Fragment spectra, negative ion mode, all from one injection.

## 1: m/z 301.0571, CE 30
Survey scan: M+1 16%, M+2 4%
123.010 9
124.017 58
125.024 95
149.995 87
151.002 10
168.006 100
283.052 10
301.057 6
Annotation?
C12H13O9-; most likely C12H14O9 as [M-H]-. No structure assigned. RT = 80 s.
Peak assignments: 301.057 = C12H13O9- (precursor) | 168.006 = C7H4O5-• | 125.024 = C6H5O3- (loss of C6H8O6) | 124.017 = C6H4O3-•

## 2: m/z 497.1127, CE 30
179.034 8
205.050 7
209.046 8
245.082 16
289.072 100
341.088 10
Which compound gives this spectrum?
Level 4: C22H26O11S | [M-H]-. RT = 98 s.
Peak assignments: 341.088 = C15H17O9- (loss of C7H8O2S) | 289.072 = C15H13O6- | 245.082 = C14H13O4- | 209.046 = C10H9O5- | 205.050 = C11H9O4- | 179.034 = C9H7O4-

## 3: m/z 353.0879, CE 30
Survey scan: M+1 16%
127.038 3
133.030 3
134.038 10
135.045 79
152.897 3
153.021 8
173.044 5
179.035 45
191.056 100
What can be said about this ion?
Putatively Chlorogenic Acid (C16H18O9, [M-H]-): O=C(C=Cc1ccc(O)c(O)c1)OC1CC(O)(C(=O)O)CC(O)C1O Could also be Cryptochlorogenic acid (O=C(C=Cc1ccc(O)c(O)c1)OC1C(O)CC(O)(C(=O)O)CC1O). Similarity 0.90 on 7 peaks. RT = 103 s.
Peak assignments: 191.056 = C7H11O6- (loss of C9H6O3) | 179.035 = C9H7O4- (loss of C7H10O5) | 135.045 = C8H7O2- | 133.030 = C8H5O2-

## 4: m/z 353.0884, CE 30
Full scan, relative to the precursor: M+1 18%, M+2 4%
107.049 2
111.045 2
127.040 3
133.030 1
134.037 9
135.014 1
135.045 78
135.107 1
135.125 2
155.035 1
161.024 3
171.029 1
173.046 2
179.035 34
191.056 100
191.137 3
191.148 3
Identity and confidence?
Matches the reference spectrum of Chlorogenic Acid. Formula C16H18O9, ion [M-H]-, structure O=C(C=Cc1ccc(O)c(O)c1)OC1CC(O)(C(=O)O)CC(O)C1O. Compound class: Organic oxygen compounds / Organooxygen compounds. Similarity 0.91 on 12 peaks. RT = 83 s.
Peak assignments: 191.056 = C7H11O6- quinate | 179.035 = C9H7O4- caffeate | 173.046 = C7H9O5- (loss of C9H8O4) | 171.029 = C7H7O5- (loss of C9H10O4) | 161.024 = C9H5O3- (loss of C7H12O6) | 155.035 = C7H7O4- (loss of C9H10O5) | 135.045 = C8H7O2- | 133.030 = C8H5O2- | 127.040 = C6H7O3- | 111.045 = C6H7O2- | 107.049 = C7H7O-

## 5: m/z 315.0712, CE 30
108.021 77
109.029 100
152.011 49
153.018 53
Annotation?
C13H15O9-; most likely C13H16O9 as [M-H]-. No structure assigned. Class: Organooxygen compounds. RT = 58 s.
Peak assignments: 152.011 = C7H4O4-• | 109.029 = C6H5O2- | 108.021 = C6H4O2-•
Candidates for C13H16O9 [M-H]-, with the chance of each: gentisic acid 5-O-beta-glucoside, O=C(O)c1cc(OC2OC(CO)C(O)C(O)C2O)ccc1O: 0.15 | Protocatechuic acid 4-O-beta-glucoside, O=C(O)c1ccc(OC2OC(CO)C(O)C(O)C2O)c(O)c1: 0.04 | 2,3-dihydroxybenzoic acid 3-O-glucoside, O=C(O)c1cccc(OC2OC(CO)C(O)C(O)C2O)c1O: 0.03 | 2,5-dihydroxybenzoic acid 2-O-glucoside, O=C(O)c1cc(O)ccc1OC1OC(CO)C(O)C(O)C1O: 0.03 | not listed: 0.75

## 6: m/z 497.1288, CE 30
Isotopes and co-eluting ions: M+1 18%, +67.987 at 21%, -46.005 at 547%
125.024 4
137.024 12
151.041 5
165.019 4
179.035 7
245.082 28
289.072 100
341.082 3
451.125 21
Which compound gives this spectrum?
The ion is C22H25O13-. Class: Flavonoids. RT = 119 s.
Peak assignments: 451.125 = C21H23O11- (loss of CH2O2) | 289.072 = C15H13O6- | 245.082 = C14H13O4- | 179.035 = C9H7O4- | 151.041 = C8H7O3- | 137.024 = C7H5O3- | 125.024 = C6H5O3-

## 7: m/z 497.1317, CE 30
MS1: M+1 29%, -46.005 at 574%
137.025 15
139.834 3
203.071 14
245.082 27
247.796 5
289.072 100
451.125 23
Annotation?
The ion is C22H25O13-. Class: Flavonoids. RT = 120 s.
Peak assignments: 451.125 = C21H23O11- (loss of CH2O2) | 289.072 = C15H13O6- | 245.082 = C14H13O4- | 203.071 = C12H11O3-

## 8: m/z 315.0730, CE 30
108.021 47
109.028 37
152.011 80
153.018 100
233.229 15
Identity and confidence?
C13H15O9-; most likely C13H16O9 as [M-H]-. No structure assigned. Class: Organooxygen compounds. RT = 74 s.
Peak assignments: 153.018 = C7H5O4- (loss of C6H10O5) | 152.011 = C7H4O4-• | 108.021 = C6H4O2-•
Candidates for C13H16O9 [M-H]-, with the chance of each: gentisic acid 5-O-beta-glucoside, O=C(O)c1cc(OC2OC(CO)C(O)C(O)C2O)ccc1O: 0.15 | Protocatechuic acid 4-O-beta-glucoside, O=C(O)c1ccc(OC2OC(CO)C(O)C(O)C2O)c(O)c1: 0.04 | 2,3-dihydroxybenzoic acid 3-O-glucoside, O=C(O)c1cccc(OC2OC(CO)C(O)C(O)C2O)c1O: 0.03 | 2,5-dihydroxybenzoic acid 2-O-glucoside, O=C(O)c1cc(O)ccc1OC1OC(CO)C(O)C(O)C1O: 0.03 | not listed: 0.75

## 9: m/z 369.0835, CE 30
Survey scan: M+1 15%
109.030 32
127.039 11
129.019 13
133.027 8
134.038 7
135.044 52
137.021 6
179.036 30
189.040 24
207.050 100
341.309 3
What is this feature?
The ion is C16H17O10-. RT = 90 s.
Peak assignments: 207.050 = C7H11O7- (loss of C9H6O3) | 189.040 = C7H9O6- (loss of C9H8O4) | 129.019 = C5H5O4- | 109.030 = C6H5O2-

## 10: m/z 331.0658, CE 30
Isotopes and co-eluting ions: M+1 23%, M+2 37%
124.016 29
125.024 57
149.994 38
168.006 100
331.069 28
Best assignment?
C13H15O10-; most likely C13H16O10 as [M-H]-. No structure assigned. RT = 52 s.
Peak assignments: 331.069 = C13H15O10- (precursor) | 168.006 = C7H4O5-• | 125.024 = C6H5O3- | 124.016 = C6H4O3-•

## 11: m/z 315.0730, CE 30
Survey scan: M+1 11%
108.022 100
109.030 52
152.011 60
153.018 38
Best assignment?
C13H15O9-; most likely C13H16O9 as [M-H]-. No structure assigned. RT = 64 s.
Peak assignments: 153.018 = C7H5O4- (loss of C6H10O5) | 152.011 = C7H4O4-• | 109.030 = C6H5O2- | 108.022 = C6H4O2-•
Candidates for C13H16O9 [M-H]-, with the chance of each: gentisic acid 5-O-beta-glucoside, O=C(O)c1cc(OC2OC(CO)C(O)C(O)C2O)ccc1O: 0.15 | Protocatechuic acid 4-O-beta-glucoside, O=C(O)c1ccc(OC2OC(CO)C(O)C(O)C2O)c(O)c1: 0.04 | 2,3-dihydroxybenzoic acid 3-O-glucoside, O=C(O)c1cccc(OC2OC(CO)C(O)C(O)C2O)c1O: 0.03 | 2,5-dihydroxybenzoic acid 2-O-glucoside, O=C(O)c1cc(O)ccc1OC1OC(CO)C(O)C(O)C1O: 0.03 | not listed: 0.75

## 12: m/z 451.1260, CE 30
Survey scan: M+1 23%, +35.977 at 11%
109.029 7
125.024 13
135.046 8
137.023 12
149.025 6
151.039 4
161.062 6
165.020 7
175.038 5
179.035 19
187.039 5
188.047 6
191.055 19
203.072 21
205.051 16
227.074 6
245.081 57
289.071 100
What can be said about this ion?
C21H23O11-; most likely C21H24O11 as [M-H]-. No structure assigned. Class: Flavonoids. RT = 83 s.
Peak assignments: 289.071 = C15H13O6- (loss of C6H10O5) | 245.081 = C14H13O4- | 205.051 = C11H9O4- | 203.072 = C12H11O3- | 191.055 = C7H11O6- | 187.039 = C11H7O3- | 179.035 = C9H7O4- | 165.020 = C8H5O4- | 151.039 = C8H7O3- | 149.025 = C8H5O3- | 137.023 = C7H5O3- | 135.046 = C8H7O2- | 125.024 = C6H5O3- | 109.029 = C6H5O2-
Candidates for C21H24O11 [M-H]-, with the chance of each: Catechin 7-O-glucopyranoside, OCC1OC(Oc2cc(O)c3c(c2)OC(c2ccc(O)c(O)c2)C(O)C3)C(O)C(O)C1O: 0.42 | Catechin-5-O-glucoside, OCC1OC(Oc2cc(O)cc3c2CC(O)C(c2ccc(O)c(O)c2)O3)C(O)C(O)C1O: 0.13 | Catechin 4'-O-glucopyranoside, OCC1OC(Oc2ccc(C3Oc4cc(O)cc(O)c4CC3O)cc2O)C(O)C(O)C1O: 0.05 | Catechin 3'-glucoside, OCC1OC(Oc2cc(C3Oc4cc(O)cc(O)c4CC3O)ccc2O)C(O)C(O)C1O: 0.04 | OCC1OC(CO)(OC2Cc3c(O)cc(O)cc3OC2c2ccc(O)c(O)c2)C(O)C1O: 0.03 | not listed: 0.33

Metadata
Organism: Ipomoea batatas
Acquired on: Shimadzu LCMS-9030
Study design: Leaf metabolite profiles of four sweet potato cultivars grown in a randomized block trial in South Africa were compared by untargeted LC-MS. The aim was to find biochemical differences between cultivars.
Material: leaves
Strain: Bellevue
Extract: 80% methanol
Method: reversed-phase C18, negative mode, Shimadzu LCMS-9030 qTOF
Dataset: Metabolomic profiles of sweet potato (Ipomoea batatas) cultivars: Insights into biochemical differences
Repository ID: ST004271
